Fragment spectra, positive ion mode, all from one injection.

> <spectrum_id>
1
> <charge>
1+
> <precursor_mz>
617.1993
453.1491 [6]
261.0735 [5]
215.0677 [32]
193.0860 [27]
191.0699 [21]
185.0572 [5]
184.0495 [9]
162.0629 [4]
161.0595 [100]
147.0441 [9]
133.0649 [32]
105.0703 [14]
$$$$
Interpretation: Unknown. Eluted at 5.4 min.

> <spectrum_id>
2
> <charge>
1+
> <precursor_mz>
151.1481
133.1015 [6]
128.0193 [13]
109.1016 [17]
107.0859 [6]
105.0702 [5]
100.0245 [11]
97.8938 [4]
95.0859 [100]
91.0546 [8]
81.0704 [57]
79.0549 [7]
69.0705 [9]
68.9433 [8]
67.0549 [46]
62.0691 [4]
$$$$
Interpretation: Composition C11H19+; not identified further. Eluted at 6.3 min.
Assigned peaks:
  m/z 67.0549 C5H7+ (loss of C6H12)
  m/z 69.0705 C5H9+ (loss of C6H10)
  m/z 79.0549 C6H7+ (loss of C5H12)
  m/z 81.0704 C6H9+ (loss of C5H10)
  m/z 95.0859 C7H11+ (loss of C4H8)
  m/z 107.0859 C8H11+ (loss of C3H8)
  m/z 109.1016 C8H13+ (loss of C3H6)

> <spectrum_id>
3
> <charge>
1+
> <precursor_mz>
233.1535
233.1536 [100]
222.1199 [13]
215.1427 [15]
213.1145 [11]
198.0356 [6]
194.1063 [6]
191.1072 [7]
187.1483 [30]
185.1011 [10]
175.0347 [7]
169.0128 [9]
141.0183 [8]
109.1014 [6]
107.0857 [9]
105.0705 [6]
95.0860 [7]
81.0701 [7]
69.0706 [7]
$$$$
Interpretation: Composition C15H21O2+; not identified further. Eluted at 5.2 min.
Assigned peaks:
  m/z 69.0706 C5H9+
  m/z 81.0701 C6H9+
  m/z 95.0860 C7H11+
  m/z 105.0705 C8H9+
  m/z 107.0857 C8H11+
  m/z 109.1014 C8H13+
  m/z 187.1483 C14H19+ (loss of CH2O2)
  m/z 191.1072 C12H15O2+ (loss of C3H6)
  m/z 215.1427 C15H19O+ (loss of H2O)
  m/z 233.1536 C15H21O2+ precursor

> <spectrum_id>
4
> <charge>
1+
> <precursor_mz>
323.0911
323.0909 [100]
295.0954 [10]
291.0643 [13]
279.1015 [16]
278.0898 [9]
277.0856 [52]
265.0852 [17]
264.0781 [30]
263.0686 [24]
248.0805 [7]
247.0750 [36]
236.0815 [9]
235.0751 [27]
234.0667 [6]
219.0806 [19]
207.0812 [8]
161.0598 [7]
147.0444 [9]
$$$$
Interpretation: Composition C19H15O5+; not identified further. Eluted at 5.5 min.
Assigned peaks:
  m/z 147.0444 C9H7O2+
  m/z 161.0598 C10H9O2+
  m/z 207.0812 C15H11O+
  m/z 219.0806 C16H11O+
  m/z 235.0751 C16H11O2+ (loss of C3H4O3)
  m/z 247.0750 C17H11O2+ (loss of C2H4O3)
  m/z 264.0781 C17H12O3+•
  m/z 265.0852 C17H13O3+ (loss of C2H2O2)
  m/z 277.0856 C18H13O3+ (loss of CH2O2)
  m/z 279.1015 C18H15O3+ (loss of CO2)
  m/z 323.0909 C19H15O5+ precursor

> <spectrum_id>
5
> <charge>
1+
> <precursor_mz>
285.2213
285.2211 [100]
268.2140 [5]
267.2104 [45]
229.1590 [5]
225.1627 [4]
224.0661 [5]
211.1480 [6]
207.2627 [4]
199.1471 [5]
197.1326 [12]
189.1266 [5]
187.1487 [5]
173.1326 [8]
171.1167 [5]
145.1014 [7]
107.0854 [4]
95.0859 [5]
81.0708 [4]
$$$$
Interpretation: Composition C20H29O+; not identified further. Eluted at 7.6 min.
Assigned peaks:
  m/z 81.0708 C6H9+
  m/z 95.0859 C7H11+
  m/z 107.0854 C8H11+
  m/z 145.1014 C11H13+
  m/z 171.1167 C13H15+
  m/z 173.1326 C13H17+
  m/z 187.1487 C14H19+ (loss of C6H10O)
  m/z 189.1266 C13H17O+ (loss of C7H12)
  m/z 197.1326 C15H17+ (loss of C5H12O)
  m/z 211.1480 C16H19+ (loss of C4H10O)
  m/z 229.1590 C16H21O+ (loss of C4H8)
  m/z 267.2104 C20H27+ (loss of H2O)
  m/z 285.2211 C20H29O+ precursor

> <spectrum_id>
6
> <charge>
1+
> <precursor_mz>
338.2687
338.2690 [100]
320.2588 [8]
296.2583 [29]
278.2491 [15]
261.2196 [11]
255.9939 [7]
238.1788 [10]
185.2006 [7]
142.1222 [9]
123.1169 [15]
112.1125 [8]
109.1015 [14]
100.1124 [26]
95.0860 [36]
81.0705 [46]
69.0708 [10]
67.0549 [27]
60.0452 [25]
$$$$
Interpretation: Composition C20H36NO3+; not identified further. Eluted at 6.8 min.
Assigned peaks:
  m/z 60.0452 C2H6NO+
  m/z 67.0549 C5H7+
  m/z 69.0708 C5H9+
  m/z 81.0705 C6H9+
  m/z 95.0860 C7H11+
  m/z 100.1124 C6H14N+
  m/z 109.1015 C8H13+
  m/z 112.1125 C7H14N+
  m/z 123.1169 C9H15+
  m/z 142.1222 C8H16NO+
  m/z 278.2491 C18H32NO+ (loss of C2H4O2)
  m/z 296.2583 C18H34NO2+ (loss of C2H2O)
  m/z 320.2588 C20H34NO2+ (loss of H2O)
  m/z 338.2690 C20H36NO3+ precursor

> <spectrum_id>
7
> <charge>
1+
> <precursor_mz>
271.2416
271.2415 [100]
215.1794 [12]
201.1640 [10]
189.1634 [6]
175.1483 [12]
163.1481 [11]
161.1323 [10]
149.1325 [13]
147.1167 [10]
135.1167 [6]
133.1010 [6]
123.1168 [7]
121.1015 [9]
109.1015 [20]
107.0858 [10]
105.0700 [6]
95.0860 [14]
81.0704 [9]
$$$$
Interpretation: Composition C20H31+; not identified further. Eluted at 5.6 min.
Assigned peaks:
  m/z 81.0704 C6H9+
  m/z 95.0860 C7H11+
  m/z 105.0700 C8H9+
  m/z 107.0858 C8H11+
  m/z 109.1015 C8H13+
  m/z 121.1015 C9H13+
  m/z 123.1168 C9H15+
  m/z 133.1010 C10H13+
  m/z 135.1167 C10H15+
  m/z 147.1167 C11H15+
  m/z 149.1325 C11H17+
  m/z 161.1323 C12H17+
  m/z 163.1481 C12H19+
  m/z 175.1483 C13H19+ (loss of C7H12)
  m/z 189.1634 C14H21+ (loss of C6H10)
  m/z 201.1640 C15H21+ (loss of C5H10)
  m/z 215.1794 C16H23+ (loss of C4H8)
  m/z 271.2415 C20H31+ precursor

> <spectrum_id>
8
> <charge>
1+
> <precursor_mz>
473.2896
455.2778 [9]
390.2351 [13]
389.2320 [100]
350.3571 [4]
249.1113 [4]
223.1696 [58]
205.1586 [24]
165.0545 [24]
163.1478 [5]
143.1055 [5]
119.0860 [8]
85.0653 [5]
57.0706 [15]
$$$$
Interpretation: Composition C28H41O6+; not identified further. Eluted at 6.4 min.
Assigned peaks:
  m/z 57.0706 C4H9+
  m/z 85.0653 C5H9O+
  m/z 119.0860 C9H11+
  m/z 163.1478 C12H19+
  m/z 165.0545 C9H9O3+
  m/z 205.1586 C14H21O+
  m/z 223.1696 C14H23O2+
  m/z 389.2320 C23H33O5+ (loss of C5H8O)

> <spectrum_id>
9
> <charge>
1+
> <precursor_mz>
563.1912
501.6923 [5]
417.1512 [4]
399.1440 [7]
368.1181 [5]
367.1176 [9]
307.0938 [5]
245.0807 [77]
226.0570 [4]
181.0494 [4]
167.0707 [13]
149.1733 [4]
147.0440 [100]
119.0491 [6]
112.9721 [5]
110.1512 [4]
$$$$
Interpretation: Composition C31H31O10+; not identified further. Eluted at 5.4 min.
Candidates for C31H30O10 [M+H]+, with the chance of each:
  COC(=O)C=Cc1cc(OC)c2c(c1)C(COC(=O)C=Cc1ccc(O)cc1)C(c1cc(OC)c(O)c(OC)c1)O2 (in silico) (8%)
  COc1cc(C=C(C=O)C(=Cc2cc(OC)c(O)c(OC)c2)COC(=O)C=Cc2ccc(O)cc2)cc(OC)c1O (in silico) (6%)
  not listed (86%)
Assigned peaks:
  m/z 119.0491 C8H7O+
  m/z 147.0440 C9H7O2+
  m/z 167.0707 C9H11O3+
  m/z 181.0494 C9H9O4+
  m/z 245.0807 C14H13O4+
  m/z 367.1176 C21H19O6+
  m/z 399.1440 C22H23O7+

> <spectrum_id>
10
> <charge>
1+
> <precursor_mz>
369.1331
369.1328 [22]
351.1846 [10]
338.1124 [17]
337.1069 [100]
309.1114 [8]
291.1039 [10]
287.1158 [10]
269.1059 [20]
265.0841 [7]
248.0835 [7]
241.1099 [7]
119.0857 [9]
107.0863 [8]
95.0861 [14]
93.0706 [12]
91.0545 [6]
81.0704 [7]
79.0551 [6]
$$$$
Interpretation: Composition C21H21O6+; not identified further. Eluted at 4.9 min.
Assigned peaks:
  m/z 79.0551 C6H7+
  m/z 81.0704 C6H9+
  m/z 91.0545 C7H7+
  m/z 93.0706 C7H9+
  m/z 95.0861 C7H11+
  m/z 107.0863 C8H11+
  m/z 119.0857 C9H11+
  m/z 337.1069 C20H17O5+ (loss of CH4O)
  m/z 369.1328 C21H21O6+ precursor

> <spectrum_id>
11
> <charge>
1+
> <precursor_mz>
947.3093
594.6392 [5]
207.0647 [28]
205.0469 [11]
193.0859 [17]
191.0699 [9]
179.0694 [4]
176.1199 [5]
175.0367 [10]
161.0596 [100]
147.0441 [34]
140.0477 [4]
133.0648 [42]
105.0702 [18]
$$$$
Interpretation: Unknown. Eluted at 5.4 min.

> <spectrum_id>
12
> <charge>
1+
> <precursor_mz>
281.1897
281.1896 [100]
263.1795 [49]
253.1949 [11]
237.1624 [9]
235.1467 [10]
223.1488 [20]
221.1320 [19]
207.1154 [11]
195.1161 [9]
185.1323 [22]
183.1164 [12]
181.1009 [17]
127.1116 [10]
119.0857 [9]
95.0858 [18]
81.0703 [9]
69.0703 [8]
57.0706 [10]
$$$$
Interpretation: Composition C20H25O+; not identified further. Likely class: Prenol lipids. Eluted at 5.8 min.
Assigned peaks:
  m/z 57.0706 C4H9+
  m/z 69.0703 C5H9+
  m/z 81.0703 C6H9+
  m/z 95.0858 C7H11+
  m/z 119.0857 C9H11+
  m/z 127.1116 C8H15O+
  m/z 181.1009 C14H13+
  m/z 183.1164 C14H15+ (loss of C6H10O)
  m/z 185.1323 C14H17+ (loss of C6H8O)
  m/z 195.1161 C15H15+ (loss of C5H10O)
  m/z 221.1320 C17H17+ (loss of C3H8O)
  m/z 223.1488 C17H19+ (loss of C3H6O)
  m/z 253.1949 C19H25+ (loss of CO)
  m/z 263.1795 C20H23+ (loss of H2O)
  m/z 281.1896 C20H25O+ precursor

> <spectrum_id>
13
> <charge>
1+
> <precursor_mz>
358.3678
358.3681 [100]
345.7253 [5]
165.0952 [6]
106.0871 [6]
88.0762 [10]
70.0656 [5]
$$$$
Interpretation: Composition C22H48NO2+; not identified further. Eluted at 7.0 min.
Assigned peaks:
  m/z 70.0656 C4H8N+
  m/z 88.0762 C4H10NO+
  m/z 106.0871 C4H12NO2+
  m/z 358.3681 C22H48NO2+ precursor

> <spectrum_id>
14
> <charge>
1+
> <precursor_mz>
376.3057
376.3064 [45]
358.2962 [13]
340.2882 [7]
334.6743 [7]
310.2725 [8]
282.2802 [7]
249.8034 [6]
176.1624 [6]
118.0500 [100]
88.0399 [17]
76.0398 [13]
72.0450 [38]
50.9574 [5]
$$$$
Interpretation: Ion C20H42NO5+, likely [M+H]+ of C20H41NO5; structure open. Likely class: Carboxylic acids and derivatives. Eluted at 5.8 min.
Candidates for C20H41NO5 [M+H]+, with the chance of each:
  CCCCCCCCCCCCCCC(O)C(O)C(CO)NCC(=O)O (in silico) (19%)
  not listed (81%)
Assigned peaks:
  m/z 72.0450 C3H6NO+
  m/z 76.0398 C2H6NO2+
  m/z 88.0399 C3H6NO2+
  m/z 118.0500 C4H8NO3+
  m/z 282.2802 C18H36NO+ (loss of C2H6O4)
  m/z 358.2962 C20H40NO4+ (loss of H2O)
  m/z 376.3064 C20H42NO5+ precursor

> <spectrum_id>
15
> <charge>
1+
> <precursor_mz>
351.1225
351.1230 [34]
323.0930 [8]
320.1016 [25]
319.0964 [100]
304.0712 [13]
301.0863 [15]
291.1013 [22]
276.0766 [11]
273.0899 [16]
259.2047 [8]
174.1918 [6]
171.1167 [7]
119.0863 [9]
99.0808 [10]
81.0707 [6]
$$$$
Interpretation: Composition C21H19O5+; not identified further. This ion alone may not settle the call. Eluted at 4.9 min.
Assigned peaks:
  m/z 81.0707 C6H9+
  m/z 99.0808 C6H11O+
  m/z 119.0863 C9H11+
  m/z 171.1167 C13H15+
  m/z 291.1013 C19H15O3+ (loss of C2H4O2)
  m/z 301.0863 C20H13O3+ (loss of CH6O2)
  m/z 319.0964 C20H15O4+ (loss of CH4O)
  m/z 351.1230 C21H19O5+ precursor

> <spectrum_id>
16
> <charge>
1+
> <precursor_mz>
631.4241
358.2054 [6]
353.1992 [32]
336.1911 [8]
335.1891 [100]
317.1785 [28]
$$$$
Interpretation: Unassigned. Eluted at 6.3 min.

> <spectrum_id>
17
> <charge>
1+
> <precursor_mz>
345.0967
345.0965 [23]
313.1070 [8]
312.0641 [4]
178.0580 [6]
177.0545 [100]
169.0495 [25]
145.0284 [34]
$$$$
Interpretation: Ion formula probably C18H17O7+. Eluted at 4.8 min.
Candidates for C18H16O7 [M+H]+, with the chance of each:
  COc1cc(C=CC(=O)Oc2ccc(C(=O)O)cc2OC)ccc1O (24%)
  COC(=O)c1ccc(OC(=O)C=Cc2ccc(O)c(OC)c2)c(O)c1 (12%)
  not listed (64%)
Assigned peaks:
  m/z 145.0284 C9H5O2+
  m/z 169.0495 C8H9O4+
  m/z 177.0545 C10H9O3+
  m/z 345.0965 C18H17O7+ precursor

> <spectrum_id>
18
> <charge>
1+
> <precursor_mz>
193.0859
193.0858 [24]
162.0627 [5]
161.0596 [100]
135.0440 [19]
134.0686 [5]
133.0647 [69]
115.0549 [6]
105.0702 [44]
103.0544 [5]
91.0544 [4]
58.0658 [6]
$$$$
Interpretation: [M+H-H2O]+ of Sinapyl alcohol (C11H14O4); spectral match. c1(OC)cc(C=CCO)cc(OC)c1O. Class: Phenols. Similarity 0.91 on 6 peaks. Eluted at 4.9 min.
Assigned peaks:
  m/z 91.0544 C7H7+ benzyl/tropylium
  m/z 103.0544 C8H7+ (loss of C3H6O3)
  m/z 105.0702 C8H9+ (loss of C3H4O3)
  m/z 115.0549 C9H7+ (loss of C2H6O3)
  m/z 133.0647 C9H9O+ (loss of C2H4O2)
  m/z 161.0596 C10H9O2+ (loss of CH4O)
  m/z 193.0858 C11H13O3+ precursor

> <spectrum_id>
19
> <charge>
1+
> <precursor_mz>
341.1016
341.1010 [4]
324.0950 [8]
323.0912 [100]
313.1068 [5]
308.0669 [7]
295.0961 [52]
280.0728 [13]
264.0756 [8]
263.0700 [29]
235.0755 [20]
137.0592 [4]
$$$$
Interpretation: Ion C19H17O6+, likely [M+H]+ of C19H16O6; structure open. Eluted at 4.8 min.
Candidates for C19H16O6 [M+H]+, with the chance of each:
  COc1cc(-c2c(O)c(C=O)cc3ccc(O)c(OC)c23)ccc1O (7%)
  COc1cc(-c2cc3cc(C=CC(=O)O)cc(OC)c3o2)ccc1O (5%)
  COc1ccc(-c2cc3cc(C=CC(=O)O)cc(OC)c3o2)cc1O (3%)
  not listed (85%)
Assigned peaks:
  m/z 137.0592 C8H9O2+
  m/z 235.0755 C16H11O2+
  m/z 263.0700 C17H11O3+ (loss of C2H6O3)
  m/z 280.0728 C17H12O4+•
  m/z 295.0961 C18H15O4+ (loss of CH2O2)
  m/z 313.1068 C18H17O5+ (loss of CO)
  m/z 323.0912 C19H15O5+ (loss of H2O)
  m/z 341.1010 C19H17O6+ precursor

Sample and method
Instrument: Q Exactive
Method: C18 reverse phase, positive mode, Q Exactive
Run type: blank
Data set: ONR Primary - Stool and Plasma
